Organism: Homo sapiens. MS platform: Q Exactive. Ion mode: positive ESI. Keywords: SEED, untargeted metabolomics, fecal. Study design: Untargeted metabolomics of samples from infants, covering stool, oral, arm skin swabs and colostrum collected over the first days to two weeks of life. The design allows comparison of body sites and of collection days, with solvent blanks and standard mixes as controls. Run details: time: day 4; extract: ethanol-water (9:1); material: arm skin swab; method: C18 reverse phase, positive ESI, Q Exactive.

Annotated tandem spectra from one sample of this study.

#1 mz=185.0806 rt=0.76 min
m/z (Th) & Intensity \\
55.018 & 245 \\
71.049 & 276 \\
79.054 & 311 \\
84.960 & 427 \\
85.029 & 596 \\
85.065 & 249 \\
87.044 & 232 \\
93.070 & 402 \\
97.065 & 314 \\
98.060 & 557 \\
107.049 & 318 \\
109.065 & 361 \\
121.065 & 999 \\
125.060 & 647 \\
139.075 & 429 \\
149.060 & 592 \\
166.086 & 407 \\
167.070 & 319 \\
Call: Ion formula C9H13O4+; adduct and structure open. Confidence 1.00.
Peaks: 55.018 C3H3O+ | 71.049 C4H7O+ | 79.054 C6H7+ | 85.029 C4H5O2+ | 85.065 C5H9O+ | 87.044 C4H7O2+ | 93.070 C7H9+ | 97.065 C6H9O+ | 107.049 C7H7O+ | 109.065 C7H9O+ | 121.065 C8H9O+ | 125.060 C7H9O2+ | 139.075 C8H11O2+ | 149.060 C9H9O2+ | 167.070 C9H11O3+

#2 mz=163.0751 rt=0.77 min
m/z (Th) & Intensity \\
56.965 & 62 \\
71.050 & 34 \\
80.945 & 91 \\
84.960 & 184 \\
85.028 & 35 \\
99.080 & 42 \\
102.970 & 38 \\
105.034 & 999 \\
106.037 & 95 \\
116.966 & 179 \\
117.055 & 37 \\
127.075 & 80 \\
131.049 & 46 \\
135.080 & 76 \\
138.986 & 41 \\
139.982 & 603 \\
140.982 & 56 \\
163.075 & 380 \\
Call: Ion formula C10H11O2+; adduct and structure open. Confidence 1.00.
Peaks: 105.034 C7H5O+ | 131.049 C9H7O+ | 163.075 precursor
Candidates, with the chance of each: Benzoylacetone, CC(=O)CC(=O)c1ccccc1 as [M+H]+, p=0.30 | 2-hydroxypropyl benzoate, CC(O)COC(=O)c1ccccc1 as [M+H-H2O]+, p=0.04 | not listed, p=0.66

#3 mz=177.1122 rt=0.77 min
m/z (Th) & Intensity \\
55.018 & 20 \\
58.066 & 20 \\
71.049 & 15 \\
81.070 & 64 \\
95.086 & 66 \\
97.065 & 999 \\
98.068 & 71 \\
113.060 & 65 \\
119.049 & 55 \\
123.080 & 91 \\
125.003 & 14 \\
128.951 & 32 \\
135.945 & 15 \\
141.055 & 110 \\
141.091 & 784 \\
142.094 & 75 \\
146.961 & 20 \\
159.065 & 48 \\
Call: C8H17O4+; most likely C8H16O4 as [M+H]+. No structure assigned. Confidence 0.96.
Peaks: 81.070 C6H9+ | 95.086 C7H11+ | 97.065 C6H9O+ | 113.060 C6H9O2+ | 141.091 C8H13O2+
Candidates for C8H16O4 [M+H]+, with the chance of each: CC(O)C1(O)CCC(O)OC1C (in silico), p=0.18 | 2,3-Dihydropyrenophorolic acid, CC(O)CCC(O)CCC(=O)O, p=0.04 | not listed, p=0.78

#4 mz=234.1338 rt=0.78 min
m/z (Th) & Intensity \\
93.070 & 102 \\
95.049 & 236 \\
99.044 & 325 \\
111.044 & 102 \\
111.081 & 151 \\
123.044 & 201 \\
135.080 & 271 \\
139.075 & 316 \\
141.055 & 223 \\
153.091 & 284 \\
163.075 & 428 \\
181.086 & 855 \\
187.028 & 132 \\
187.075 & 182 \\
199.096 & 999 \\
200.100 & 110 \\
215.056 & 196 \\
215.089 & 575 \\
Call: C10H20NO5+; most likely C10H16O5 as [M+NH4]+. No structure assigned. Confidence 0.99.
Peaks: 93.070 C7H9+ | 95.049 C6H7O+ | 99.044 C5H7O2+ | 111.044 C6H7O2+ | 111.081 C7H11O+ | 123.044 C7H7O2+ | 139.075 C8H11O2+ | 141.055 C7H9O3+ | 153.091 C9H13O2+ | 163.075 C10H11O2+ | 181.086 C10H13O3+ | 199.096 C10H15O4+

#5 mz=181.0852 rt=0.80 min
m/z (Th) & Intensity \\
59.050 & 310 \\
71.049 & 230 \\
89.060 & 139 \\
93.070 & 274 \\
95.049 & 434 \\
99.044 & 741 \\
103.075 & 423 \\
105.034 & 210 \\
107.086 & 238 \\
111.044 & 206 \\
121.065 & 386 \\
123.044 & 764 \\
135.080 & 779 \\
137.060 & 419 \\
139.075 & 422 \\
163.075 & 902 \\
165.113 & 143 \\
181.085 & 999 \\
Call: Ion formula C10H13O3+; adduct and structure open. Confidence 0.92.
Peaks: 59.050 C3H7O+ | 71.049 C4H7O+ | 89.060 C4H9O2+ | 93.070 C7H9+ | 95.049 C6H7O+ | 99.044 C5H7O2+ | 105.034 C7H5O+ | 107.086 C8H11+ | 111.044 C6H7O2+ | 121.065 C8H9O+ | 123.044 C7H7O2+ | 137.060 C8H9O2+ | 139.075 C8H11O2+ | 163.075 C10H11O2+ | 181.085 precursor

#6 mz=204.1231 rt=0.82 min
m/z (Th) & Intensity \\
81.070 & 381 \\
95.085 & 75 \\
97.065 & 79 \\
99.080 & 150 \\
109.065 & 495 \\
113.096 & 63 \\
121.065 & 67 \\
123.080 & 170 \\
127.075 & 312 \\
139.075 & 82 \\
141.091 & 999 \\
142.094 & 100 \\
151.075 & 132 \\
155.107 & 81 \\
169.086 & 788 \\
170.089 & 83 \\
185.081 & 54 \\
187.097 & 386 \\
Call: C9H18NO4+; most likely C9H14O4 as [M+NH4]+. No structure assigned. Confidence 0.99.
Peaks: 81.070 C6H9+ | 95.085 C7H11+ | 97.065 C6H9O+ | 99.080 C6H11O+ | 109.065 C7H9O+ | 113.096 C7H13O+ | 121.065 C8H9O+ | 127.075 C7H11O2+ | 139.075 C8H11O2+ | 141.091 C8H13O2+ | 151.075 C9H11O2+ | 169.086 C9H13O3+ | 187.097 C9H15O4+

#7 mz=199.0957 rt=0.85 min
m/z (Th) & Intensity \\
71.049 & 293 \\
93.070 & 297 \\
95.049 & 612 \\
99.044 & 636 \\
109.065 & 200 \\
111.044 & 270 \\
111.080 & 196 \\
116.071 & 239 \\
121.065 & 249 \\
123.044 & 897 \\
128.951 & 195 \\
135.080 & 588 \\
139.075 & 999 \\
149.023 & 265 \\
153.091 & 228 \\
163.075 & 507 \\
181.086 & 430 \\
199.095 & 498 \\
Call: C10H15O4+; most likely C10H14O4 as [M+H]+. No structure assigned. Confidence 0.83.
Peaks: 71.049 C4H7O+ | 93.070 C7H9+ | 95.049 C6H7O+ | 99.044 C5H7O2+ | 109.065 C7H9O+ | 111.044 C6H7O2+ | 111.080 C7H11O+ | 121.065 C8H9O+ | 123.044 C7H7O2+ | 139.075 C8H11O2+ | 153.091 C9H13O2+ | 163.075 C10H11O2+ | 181.086 C10H13O3+ | 199.095 precursor

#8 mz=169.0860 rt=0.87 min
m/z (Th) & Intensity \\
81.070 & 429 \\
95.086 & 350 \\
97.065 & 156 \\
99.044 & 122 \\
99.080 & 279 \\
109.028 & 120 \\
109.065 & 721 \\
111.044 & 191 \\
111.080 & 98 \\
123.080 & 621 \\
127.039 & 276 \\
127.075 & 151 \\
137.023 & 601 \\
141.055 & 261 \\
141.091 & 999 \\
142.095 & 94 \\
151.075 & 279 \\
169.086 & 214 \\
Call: Ion formula C9H13O3+; adduct and structure open. Confidence 1.00.
Peaks: 81.070 C6H9+ | 95.086 C7H11+ | 97.065 C6H9O+ | 99.044 C5H7O2+ | 99.080 C6H11O+ | 109.028 C6H5O2+ | 109.065 C7H9O+ | 111.044 C6H7O2+ | 111.080 C7H11O+ | 127.039 C6H7O3+ | 127.075 C7H11O2+ | 141.055 C7H9O3+ | 141.091 C8H13O2+ | 151.075 C9H11O2+ | 169.086 precursor

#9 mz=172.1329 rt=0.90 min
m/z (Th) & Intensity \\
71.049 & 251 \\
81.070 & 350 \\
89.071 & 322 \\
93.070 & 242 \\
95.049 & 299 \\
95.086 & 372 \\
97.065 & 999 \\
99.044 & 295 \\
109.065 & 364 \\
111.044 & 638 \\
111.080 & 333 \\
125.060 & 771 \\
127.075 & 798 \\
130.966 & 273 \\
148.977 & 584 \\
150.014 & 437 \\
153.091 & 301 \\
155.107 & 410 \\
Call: C9H18NO2+; most likely C9H14O2 as [M+NH4]+. No structure assigned. Confidence 0.94.
Peaks: 71.049 C4H7O+ | 81.070 C6H9+ | 93.070 C7H9+ | 95.049 C6H7O+ | 95.086 C7H11+ | 97.065 C6H9O+ | 99.044 C5H7O2+ | 109.065 C7H9O+ | 111.080 C7H11O+ | 127.075 C7H11O2+ | 155.107 C9H15O2+

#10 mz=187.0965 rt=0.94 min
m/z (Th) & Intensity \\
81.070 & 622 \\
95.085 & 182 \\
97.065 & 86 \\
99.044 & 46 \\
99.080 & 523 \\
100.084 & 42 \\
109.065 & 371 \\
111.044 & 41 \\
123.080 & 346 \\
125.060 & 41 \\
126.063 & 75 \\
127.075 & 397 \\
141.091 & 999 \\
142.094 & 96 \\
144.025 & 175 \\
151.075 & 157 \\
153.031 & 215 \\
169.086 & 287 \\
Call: Ion formula C9H15O4+; adduct and structure open. Confidence 1.00.
Peaks: 81.070 C6H9+ | 95.085 C7H11+ | 97.065 C6H9O+ | 99.044 C5H7O2+ | 99.080 C6H11O+ | 109.065 C7H9O+ | 111.044 C6H7O2+ | 125.060 C7H9O2+ | 127.075 C7H11O2+ | 141.091 C8H13O2+ | 151.075 C9H11O2+ | 169.086 C9H13O3+

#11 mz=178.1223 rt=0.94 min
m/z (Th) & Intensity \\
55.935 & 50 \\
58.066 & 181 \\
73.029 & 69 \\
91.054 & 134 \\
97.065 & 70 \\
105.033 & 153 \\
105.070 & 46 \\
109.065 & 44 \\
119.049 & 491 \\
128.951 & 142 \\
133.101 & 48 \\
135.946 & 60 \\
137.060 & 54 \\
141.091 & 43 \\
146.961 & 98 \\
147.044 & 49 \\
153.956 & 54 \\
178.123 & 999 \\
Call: Ion formula C11H16NO+; adduct and structure open. Confidence 0.97.
Peaks: 58.066 C3H8N+ | 91.054 C7H7+ | 97.065 C6H9O+ | 105.033 C7H5O+ | 105.070 C8H9+ | 109.065 C7H9O+ | 119.049 C8H7O+ | 178.123 precursor
Candidates for C11H16NO [M]+, with the chance of each: trimethyl(phenacyl)azanium, C[N+](C)(C)CC(=O)c1ccccc1, p=0.18 | not listed, p=0.82

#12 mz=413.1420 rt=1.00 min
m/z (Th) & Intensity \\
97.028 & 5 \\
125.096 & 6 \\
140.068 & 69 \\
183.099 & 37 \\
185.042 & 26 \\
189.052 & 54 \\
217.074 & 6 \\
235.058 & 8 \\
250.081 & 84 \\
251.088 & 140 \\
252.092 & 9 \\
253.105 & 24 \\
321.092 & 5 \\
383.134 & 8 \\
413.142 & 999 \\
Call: C17H26NaO10+; most likely C17H26O10 as [M+Na]+. No structure assigned. Confidence 0.97.
Peaks: 183.099 C8H16NaO3+ | 185.042 C6H10NaO5+ | 189.052 C9H10NaO3+ | 235.058 C10H12NaO5+ | 250.081 C11H15NaO5+• | 251.088 C11H16NaO5+ | 253.105 C11H18NaO5+ | 413.142 precursor
Candidates for C17H26O10 [M+Na]+, with the chance of each: COc1cc(CC(O)CO)cc(OC)c1OC1OC(CO)C(O)C(O)C1O, p=0.48 | not listed, p=0.52

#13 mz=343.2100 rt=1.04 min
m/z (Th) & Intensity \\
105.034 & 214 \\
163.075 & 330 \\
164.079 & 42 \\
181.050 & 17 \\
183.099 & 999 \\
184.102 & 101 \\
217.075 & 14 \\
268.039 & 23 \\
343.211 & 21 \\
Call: Ion formula C16H32NaO6+; adduct and structure open. Confidence 0.97.
Peaks: 105.034 C7H5O+ | 163.075 C10H11O2+ | 183.099 C8H16NaO3+ | 343.211 precursor

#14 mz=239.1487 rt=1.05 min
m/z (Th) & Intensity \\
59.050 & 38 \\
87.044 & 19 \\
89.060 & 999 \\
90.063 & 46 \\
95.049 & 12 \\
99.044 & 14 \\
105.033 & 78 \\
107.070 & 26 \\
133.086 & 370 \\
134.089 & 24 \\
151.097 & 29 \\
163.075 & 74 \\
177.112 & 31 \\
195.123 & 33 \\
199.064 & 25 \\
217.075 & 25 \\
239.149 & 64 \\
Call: Ion formula C10H23O6+; adduct and structure open. Possibly formed in the source. Confidence 1.00.
Peaks: 89.060 C4H9O2+ | 105.033 C7H5O+ | 239.149 precursor

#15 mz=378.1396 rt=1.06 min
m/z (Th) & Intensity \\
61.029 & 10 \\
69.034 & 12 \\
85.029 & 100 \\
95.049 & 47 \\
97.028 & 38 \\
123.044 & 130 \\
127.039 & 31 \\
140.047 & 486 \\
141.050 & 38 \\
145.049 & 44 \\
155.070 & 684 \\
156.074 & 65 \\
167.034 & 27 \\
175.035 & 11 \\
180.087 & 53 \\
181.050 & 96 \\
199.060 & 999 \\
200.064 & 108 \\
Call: [M+NH4]+ of C15H20O10: Glucosyringic acid, COc1cc(C(=O)O)cc(OC)c1OC1OC(CO)C(O)C(O)C1O, or an isomer much like it. Class: Tannins. Confidence 0.94.
Peaks: 85.029 C4H5O2+ | 95.049 C6H7O+ | 123.044 C7H7O2+ | 140.047 C7H8O3+• | 145.049 C6H9O4+ | 155.070 C8H11O3+ | 180.087 C6H14NO5+ | 181.050 C9H9O4+ | 199.060 C9H11O5+
Candidates for C15H20O10 [M+NH4]+, with the chance of each: Glucosyringic acid, COc1cc(C(=O)O)cc(OC)c1OC1OC(CO)C(O)C(O)C1O, p=0.40 | Benzoic acid + 1O, 2MeO, O-Hex, COc1cc(C(=O)OC2OC(CO)C(O)C(O)C2O)cc(OC)c1O, p=0.12 | not listed, p=0.48

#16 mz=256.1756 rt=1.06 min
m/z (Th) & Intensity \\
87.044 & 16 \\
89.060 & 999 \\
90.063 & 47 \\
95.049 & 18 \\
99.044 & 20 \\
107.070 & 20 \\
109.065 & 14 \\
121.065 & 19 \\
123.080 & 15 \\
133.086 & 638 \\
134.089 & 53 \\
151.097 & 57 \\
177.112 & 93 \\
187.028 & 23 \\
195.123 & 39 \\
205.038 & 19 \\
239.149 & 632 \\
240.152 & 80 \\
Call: C10H22O6, seen as [M+NH4]+; assigned to pentaethylene glycol, OCCOCCOCCOCCOCCO. Confidence 0.90.
Peaks: 89.060 C4H9O2+ from *CCOCCO | 151.097 C6H15O4+ from *OCCOCCOCCO | 177.112 C8H17O4+ from *CCOCCOCCOCCO | 239.149 C10H23O6+
Candidates for C10H22O6 [M+NH4]+, with the chance of each: pentaethylene glycol, OCCOCCOCCOCCOCCO, p=0.90 | not listed, p=0.10

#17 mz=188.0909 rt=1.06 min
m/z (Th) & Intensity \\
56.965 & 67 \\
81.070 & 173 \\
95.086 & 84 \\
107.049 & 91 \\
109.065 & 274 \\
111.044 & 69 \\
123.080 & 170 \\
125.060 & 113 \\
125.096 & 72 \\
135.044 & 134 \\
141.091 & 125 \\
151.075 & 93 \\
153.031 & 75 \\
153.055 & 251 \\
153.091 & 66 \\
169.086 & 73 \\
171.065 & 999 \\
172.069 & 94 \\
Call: C8H14NO4+; most likely C8H10O4 as [M+NH4]+. No structure assigned. Confidence 0.96.
Peaks: 81.070 C6H9+ | 95.086 C7H11+ | 107.049 C7H7O+ | 109.065 C7H9O+ | 111.044 C6H7O2+ | 125.060 C7H9O2+ | 135.044 C8H7O2+ | 153.055 C8H9O3+ | 171.065 C8H11O4+

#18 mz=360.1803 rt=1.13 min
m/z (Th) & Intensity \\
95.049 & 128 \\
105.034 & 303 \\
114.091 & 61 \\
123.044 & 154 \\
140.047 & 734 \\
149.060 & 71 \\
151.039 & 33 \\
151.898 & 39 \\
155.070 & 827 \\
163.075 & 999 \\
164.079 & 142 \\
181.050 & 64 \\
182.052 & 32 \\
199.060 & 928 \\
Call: Tentative composition C20H26NO5+. Confidence 0.81.
Peaks: 95.049 C6H7O+ | 105.034 C7H5O+ | 123.044 C7H7O2+ | 140.047 C7H8O3+• | 149.060 C9H9O2+ | 155.070 C8H11O3+ | 163.075 C10H11O2+ | 181.050 C9H9O4+ | 199.060 C9H11O5+

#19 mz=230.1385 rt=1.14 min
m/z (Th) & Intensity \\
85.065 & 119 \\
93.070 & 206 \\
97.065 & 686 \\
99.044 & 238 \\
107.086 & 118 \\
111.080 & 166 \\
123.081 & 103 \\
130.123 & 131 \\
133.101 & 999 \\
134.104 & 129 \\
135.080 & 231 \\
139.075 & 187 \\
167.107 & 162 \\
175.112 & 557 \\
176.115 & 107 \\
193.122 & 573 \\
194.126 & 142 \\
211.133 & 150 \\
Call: C11H20NO4+; most likely C11H16O4 as [M+NH4]+. No structure assigned. Confidence 0.98.
Peaks: 85.065 C5H9O+ | 93.070 C7H9+ | 97.065 C6H9O+ | 99.044 C5H7O2+ | 107.086 C8H11+ | 111.080 C7H11O+ | 139.075 C8H11O2+ | 167.107 C10H15O2+

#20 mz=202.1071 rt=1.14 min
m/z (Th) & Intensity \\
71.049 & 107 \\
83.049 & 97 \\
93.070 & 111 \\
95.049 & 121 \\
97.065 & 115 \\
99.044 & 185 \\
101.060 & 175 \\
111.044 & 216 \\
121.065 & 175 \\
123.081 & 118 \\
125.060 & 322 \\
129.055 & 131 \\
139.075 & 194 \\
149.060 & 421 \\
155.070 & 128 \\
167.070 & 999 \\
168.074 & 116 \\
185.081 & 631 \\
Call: C9H16NO4+; most likely C9H12O4 as [M+NH4]+. No structure assigned. Confidence 0.93.
Peaks: 71.049 C4H7O+ | 83.049 C5H7O+ | 93.070 C7H9+ | 95.049 C6H7O+ | 97.065 C6H9O+ | 99.044 C5H7O2+ | 101.060 C5H9O2+ | 111.044 C6H7O2+ | 121.065 C8H9O+ | 125.060 C7H9O2+ | 129.055 C6H9O3+ | 139.075 C8H11O2+ | 149.060 C9H9O2+ | 155.070 C8H11O3+ | 167.070 C9H11O3+ | 185.081 C9H13O4+
